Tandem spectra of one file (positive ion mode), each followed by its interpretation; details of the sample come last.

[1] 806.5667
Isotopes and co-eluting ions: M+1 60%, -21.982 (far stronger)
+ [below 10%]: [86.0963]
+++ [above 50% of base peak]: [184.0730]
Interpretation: [M+H]+ of PC 38:6, C46H80NO8P. (p = 0.97). Observed at 1016 s. Collision energy 27.5.
Peak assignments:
  m/z 86.0963 C5H12N+

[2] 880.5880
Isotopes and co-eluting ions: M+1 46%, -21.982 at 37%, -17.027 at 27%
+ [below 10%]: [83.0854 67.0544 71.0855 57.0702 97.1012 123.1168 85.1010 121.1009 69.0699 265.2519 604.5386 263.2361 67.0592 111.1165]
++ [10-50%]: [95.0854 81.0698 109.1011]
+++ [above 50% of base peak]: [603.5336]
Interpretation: [M+NH4]+ of PI 36:2, C45H83O13P (rule-based lipid annotation). Observed at 1012 s. Collision energy 27.5.
Peak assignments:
  m/z 57.0702 C4H9+
  m/z 67.0544 C5H7+
  m/z 69.0699 C5H9+
  m/z 71.0855 C5H11+
  m/z 81.0698 C6H9+
  m/z 83.0854 C6H11+
  m/z 85.1010 C6H13+
  m/z 95.0854 C7H11+
  m/z 97.1012 C7H13+
  m/z 109.1011 C8H13+
  m/z 121.1009 C9H13+
  m/z 123.1168 C9H15+
  m/z 263.2361 C18H31O+
  m/z 265.2519 C18H33O+
  m/z 603.5336 C39H71O4+

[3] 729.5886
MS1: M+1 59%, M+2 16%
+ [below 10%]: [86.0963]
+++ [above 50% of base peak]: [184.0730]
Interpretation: [M+H]+ of SM 36:2;O2, C41H81N2O6P. (p = 0.97). Observed at 1019 s. Collision energy 27.5.

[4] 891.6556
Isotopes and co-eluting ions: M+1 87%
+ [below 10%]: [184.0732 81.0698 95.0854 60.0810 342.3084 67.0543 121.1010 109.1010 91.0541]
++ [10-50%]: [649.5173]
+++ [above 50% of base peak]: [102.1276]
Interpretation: Not annotated. Observed at 1012 s. Collision energy 27.5.

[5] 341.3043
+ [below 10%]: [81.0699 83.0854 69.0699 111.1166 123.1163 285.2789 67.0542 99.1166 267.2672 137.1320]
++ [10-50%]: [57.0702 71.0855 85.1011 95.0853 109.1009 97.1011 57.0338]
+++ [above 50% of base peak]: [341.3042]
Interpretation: Composition C21H41O3+; not identified further. Class: Glycerolipids. (p = 1.00). Observed at 1007 s. Collision energy 27.5.
Peak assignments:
  m/z 57.0338 C3H5O+
  m/z 57.0702 C4H9+
  m/z 67.0542 C5H7+
  m/z 69.0699 C5H9+
  m/z 71.0855 C5H11+
  m/z 81.0699 C6H9+
  m/z 83.0854 C6H11+
  m/z 85.1011 C6H13+
  m/z 95.0853 C7H11+
  m/z 97.1011 C7H13+
  m/z 99.1166 C7H15+
  m/z 109.1009 C8H13+
  m/z 111.1166 C8H15+
  m/z 123.1163 C9H15+
  m/z 137.1320 C10H17+
  m/z 267.2672 C18H35O+ loss of C3H6O2
  m/z 285.2789 C18H37O2+ loss of C3H4O
  m/z 341.3042 C21H41O3+ (precursor)

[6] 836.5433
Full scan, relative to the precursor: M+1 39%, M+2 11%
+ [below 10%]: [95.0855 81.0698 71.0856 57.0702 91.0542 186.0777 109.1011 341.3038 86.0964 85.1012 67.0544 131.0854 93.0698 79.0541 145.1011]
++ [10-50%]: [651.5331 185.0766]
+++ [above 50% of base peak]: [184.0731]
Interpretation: Likely formula C46H78NO10P ([M+H]+, ion C46H79NO10P+). (p = 0.97). Observed at 1011 s. Collision energy 27.5.
Peak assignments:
  m/z 57.0702 C4H9+
  m/z 67.0544 C5H7+
  m/z 71.0856 C5H11+
  m/z 79.0541 C6H7+
  m/z 81.0698 C6H9+
  m/z 85.1012 C6H13+
  m/z 86.0964 C5H12N+
  m/z 91.0542 C7H7+
  m/z 93.0698 C7H9+
  m/z 95.0855 C7H11+
  m/z 109.1011 C8H13+
  m/z 131.0854 C10H11+
  m/z 341.3038 C21H41O3+

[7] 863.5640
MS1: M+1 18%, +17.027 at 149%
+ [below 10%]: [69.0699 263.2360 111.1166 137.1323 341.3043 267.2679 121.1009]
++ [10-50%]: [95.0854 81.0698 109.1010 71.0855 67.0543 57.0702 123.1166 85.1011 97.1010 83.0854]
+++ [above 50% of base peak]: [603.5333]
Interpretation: Likely formula C45H83O13P ([M+H]+, ion C45H84O13P+). (p = 0.94). Observed at 1014 s. Collision energy 27.5.
Peak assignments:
  m/z 57.0702 C4H9+
  m/z 67.0543 C5H7+
  m/z 69.0699 C5H9+
  m/z 71.0855 C5H11+
  m/z 81.0698 C6H9+
  m/z 83.0854 C6H11+
  m/z 85.1011 C6H13+
  m/z 95.0854 C7H11+
  m/z 97.1010 C7H13+
  m/z 109.1010 C8H13+
  m/z 111.1166 C8H15+
  m/z 121.1009 C9H13+
  m/z 123.1166 C9H15+
  m/z 137.1323 C10H17+
  m/z 263.2360 C18H31O+
  m/z 267.2679 C18H35O+
  m/z 341.3043 C21H41O3+
  m/z 603.5333 C39H71O4+

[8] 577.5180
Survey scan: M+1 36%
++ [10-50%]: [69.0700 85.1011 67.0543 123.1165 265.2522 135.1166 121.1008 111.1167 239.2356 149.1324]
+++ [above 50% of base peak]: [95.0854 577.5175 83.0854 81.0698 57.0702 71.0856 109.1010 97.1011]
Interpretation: Composition C37H69O4+; not identified further. (p = 1.00). Observed at 1013 s. Collision energy 27.5.
Peak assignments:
  m/z 57.0702 C4H9+
  m/z 67.0543 C5H7+
  m/z 69.0700 C5H9+
  m/z 71.0856 C5H11+
  m/z 81.0698 C6H9+
  m/z 83.0854 C6H11+
  m/z 85.1011 C6H13+
  m/z 95.0854 C7H11+
  m/z 97.1011 C7H13+
  m/z 109.1010 C8H13+
  m/z 111.1167 C8H15+
  m/z 121.1008 C9H13+
  m/z 123.1165 C9H15+
  m/z 135.1166 C10H15+
  m/z 149.1324 C11H17+
  m/z 265.2522 C18H33O+
  m/z 577.5175 C37H69O4+ (precursor)

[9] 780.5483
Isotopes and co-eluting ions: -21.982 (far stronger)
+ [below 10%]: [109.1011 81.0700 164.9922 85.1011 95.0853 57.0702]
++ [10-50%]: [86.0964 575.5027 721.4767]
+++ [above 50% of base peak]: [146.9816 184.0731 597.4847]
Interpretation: Likely formula C42H80NO8P ([M+Na]+, ion C42H80NNaO8P+). (p = 0.98). Observed at 1011 s. Collision energy 27.5.
Peak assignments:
  m/z 86.0964 C5H12N+
  m/z 146.9816 C2H5NaO4P+
  m/z 575.5027 C37H67O4+
  m/z 721.4767 C39H71NaO8P+ loss of C3H9N

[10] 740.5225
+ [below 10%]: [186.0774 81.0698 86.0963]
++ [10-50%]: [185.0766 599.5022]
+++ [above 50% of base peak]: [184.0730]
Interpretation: Composition C41H75NO8P+; not identified further. (p = 1.00). Observed at 1006 s. Collision energy 27.5.
Peak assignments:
  m/z 599.5022 C39H67O4+

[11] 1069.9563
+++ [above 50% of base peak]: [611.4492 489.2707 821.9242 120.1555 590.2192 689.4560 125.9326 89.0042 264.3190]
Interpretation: No annotation. Observed at 1022 s. Collision energy 27.5.

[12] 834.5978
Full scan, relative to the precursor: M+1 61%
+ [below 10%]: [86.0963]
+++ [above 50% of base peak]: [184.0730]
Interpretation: phosphatidylcholine; PC 40:6; C48H84NO8P; [M+H]+. Observed at 1015 s. Collision energy 27.5.
Peak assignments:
  m/z 86.0963 C5H12N+

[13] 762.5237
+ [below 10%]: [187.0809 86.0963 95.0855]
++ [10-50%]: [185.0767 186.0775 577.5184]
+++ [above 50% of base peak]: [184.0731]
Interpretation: [M+H]+ of PS 34:1, C40H76NO10P. (p = 0.96). Observed at 1011 s. Collision energy 27.5.
Peak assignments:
  m/z 86.0963 C5H12N+
  m/z 577.5184 C37H69O4+

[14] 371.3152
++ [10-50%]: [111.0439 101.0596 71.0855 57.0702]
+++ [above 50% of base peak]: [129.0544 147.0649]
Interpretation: Neutral formula C22H42O4 ([M+H]+); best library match Di(2-ethylhexyl) adipate, SMILES CCCCC(CC)COC(=O)CCCCC(=O)OCC(CC)CCCC. A positional isomer or stereoisomer could give the same spectrum. Observed at 1021 s. Collision energy 27.5.
Peak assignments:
  m/z 57.0702 C4H9+ (*CCCC)
  m/z 71.0855 C5H11+
  m/z 101.0596 C5H9O2+
  m/z 111.0439 C6H7O2+
  m/z 129.0544 C6H9O3+
  m/z 147.0649 C6H11O4+

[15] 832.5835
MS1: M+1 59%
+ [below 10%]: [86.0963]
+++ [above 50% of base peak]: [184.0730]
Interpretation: Likely formula C48H82NO8P ([M+H]+, ion C48H83NO8P+). (p = 1.00). Observed at 1006 s. Collision energy 27.5.
Peak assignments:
  m/z 86.0963 C5H12N+

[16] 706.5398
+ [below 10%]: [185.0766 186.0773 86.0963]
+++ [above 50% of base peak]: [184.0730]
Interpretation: [M+H]+ of PC 30:0, C38H76NO8P (rule-based lipid annotation). Observed at 1006 s. Collision energy 27.5.

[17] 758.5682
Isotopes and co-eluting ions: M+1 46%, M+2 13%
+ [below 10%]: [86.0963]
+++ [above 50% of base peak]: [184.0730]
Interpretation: [M+H]+ of PC 34:2, C42H80NO8P. (p = 0.99). Observed at 1012 s. Collision energy 27.5.

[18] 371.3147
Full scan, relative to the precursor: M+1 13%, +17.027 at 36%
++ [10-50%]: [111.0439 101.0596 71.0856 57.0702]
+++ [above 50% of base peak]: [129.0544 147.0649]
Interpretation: Di(2-ethylhexyl) adipate, C22H42O4, [M+H]+, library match (level 2). SMILES CCCCC(CC)COC(=O)CCCCC(=O)OCC(CC)CCCC A positional isomer or stereoisomer could give the same spectrum. Observed at 1008 s. Collision energy 27.5.
Peak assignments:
  m/z 57.0702 C4H9+ (*CCCC)
  m/z 71.0856 C5H11+
  m/z 101.0596 C5H9O2+
  m/z 111.0439 C6H7O2+
  m/z 129.0544 C6H9O3+
  m/z 147.0649 C6H11O4+

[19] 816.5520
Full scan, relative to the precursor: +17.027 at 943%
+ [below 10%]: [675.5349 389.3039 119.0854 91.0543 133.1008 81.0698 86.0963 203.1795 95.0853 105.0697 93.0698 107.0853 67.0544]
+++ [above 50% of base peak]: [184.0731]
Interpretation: Composition C47H79NO8P+; not identified further. (p = 1.00). Observed at 1009 s. Collision energy 27.5.
Peak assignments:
  m/z 81.0698 C6H9+
  m/z 86.0963 C5H12N+
  m/z 91.0543 C7H7+
  m/z 119.0854 C9H11+
  m/z 133.1008 C10H13+
  m/z 203.1795 C15H23+
  m/z 389.3039 C25H41O3+
  m/z 675.5349 C45H71O4+

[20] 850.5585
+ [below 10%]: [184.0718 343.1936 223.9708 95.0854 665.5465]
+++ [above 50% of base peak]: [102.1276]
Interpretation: Likely formula C47H80NO10P ([M+H]+, ion C47H81NO10P+). (p = 0.92). Observed at 1025 s. Collision energy 27.5.
Peak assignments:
  m/z 102.1276 C6H16N+

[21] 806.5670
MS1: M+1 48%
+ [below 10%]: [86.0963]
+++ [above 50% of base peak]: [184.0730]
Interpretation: [M+H]+ of PC 38:6, C46H80NO8P. (p = 0.96). Observed at 1006 s. Collision energy 27.5.
Peak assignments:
  m/z 86.0963 C5H12N+

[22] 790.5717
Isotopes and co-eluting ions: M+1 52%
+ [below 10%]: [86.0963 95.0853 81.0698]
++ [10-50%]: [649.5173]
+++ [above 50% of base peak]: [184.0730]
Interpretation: Lipid: PC O-38:7 (C46H80NO7P, [M+H]+). Only the total of carbons and double bonds is known. Observed at 1016 s. Collision energy 27.5.

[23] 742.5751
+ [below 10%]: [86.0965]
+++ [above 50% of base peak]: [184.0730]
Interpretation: ether phosphatidylcholine; PC O-34:3; C42H80NO7P; [M+H]+. Observed at 1017 s. Collision energy 27.5.

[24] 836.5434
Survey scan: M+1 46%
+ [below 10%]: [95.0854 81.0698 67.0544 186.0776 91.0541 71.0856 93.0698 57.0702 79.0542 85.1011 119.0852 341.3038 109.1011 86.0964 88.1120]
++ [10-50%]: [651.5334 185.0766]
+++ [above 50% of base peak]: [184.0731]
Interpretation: Likely formula C46H78NO10P ([M+H]+, ion C46H79NO10P+). Class: Glycerophospholipids. (p = 0.97). Observed at 1023 s. Collision energy 27.5.
Peak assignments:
  m/z 57.0702 C4H9+
  m/z 67.0544 C5H7+
  m/z 71.0856 C5H11+
  m/z 79.0542 C6H7+
  m/z 81.0698 C6H9+
  m/z 85.1011 C6H13+
  m/z 86.0964 C5H12N+
  m/z 88.1120 C5H14N+
  m/z 91.0541 C7H7+
  m/z 93.0698 C7H9+
  m/z 95.0854 C7H11+
  m/z 109.1011 C8H13+
  m/z 119.0852 C9H11+
  m/z 341.3038 C21H41O3+

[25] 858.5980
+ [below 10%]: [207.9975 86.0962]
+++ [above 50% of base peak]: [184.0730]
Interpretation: Lipid: PC 42:8 (C50H84NO8P, [M+H]+). Observed at 1006 s. Collision energy 27.5.
Peak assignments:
  m/z 86.0962 C5H12N+

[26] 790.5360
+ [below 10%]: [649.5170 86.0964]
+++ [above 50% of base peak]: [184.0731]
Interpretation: Composition C45H77NO8P+; not identified further. (p = 1.00). Observed at 1026 s. Collision energy 27.5.
Peak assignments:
  m/z 86.0964 C5H12N+
  m/z 649.5170 C43H69O4+

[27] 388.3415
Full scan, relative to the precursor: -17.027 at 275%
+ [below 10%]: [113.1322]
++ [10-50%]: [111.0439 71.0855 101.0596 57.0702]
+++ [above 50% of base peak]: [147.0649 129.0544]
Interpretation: Composition C22H46NO4+; not identified further. (p = 1.00). Observed at 1009 s. Collision energy 27.5.
Peak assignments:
  m/z 57.0702 C4H9+
  m/z 71.0855 C5H11+
  m/z 101.0596 C5H9O2+
  m/z 111.0439 C6H7O2+
  m/z 129.0544 C6H9O3+
  m/z 147.0649 C6H11O4+

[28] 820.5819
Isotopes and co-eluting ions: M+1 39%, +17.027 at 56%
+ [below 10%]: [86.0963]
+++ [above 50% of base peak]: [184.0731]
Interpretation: Composition C47H83NO8P+; not identified further. (p = 0.99). Observed at 1010 s. Collision energy 27.5.
Peak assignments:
  m/z 86.0963 C5H12N+

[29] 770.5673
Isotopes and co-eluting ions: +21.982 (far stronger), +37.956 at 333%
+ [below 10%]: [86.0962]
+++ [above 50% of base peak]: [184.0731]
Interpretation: Likely formula C43H80NO8P ([M+H]+, ion C43H81NO8P+). (p = 0.98). Observed at 1012 s. Collision energy 27.5.

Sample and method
Acquired on: Thermo Q Exactive Orbitrap
Sample metadata: method: positive mode; run type: pooled QC; treatment: High Fat Diet; chromatography: Reversed phase; Imtakt Cadenza CD-C18 (150 x 2.1mm, 3um); sample source: Heart; genotype: CHCHD10 S55L Het
Data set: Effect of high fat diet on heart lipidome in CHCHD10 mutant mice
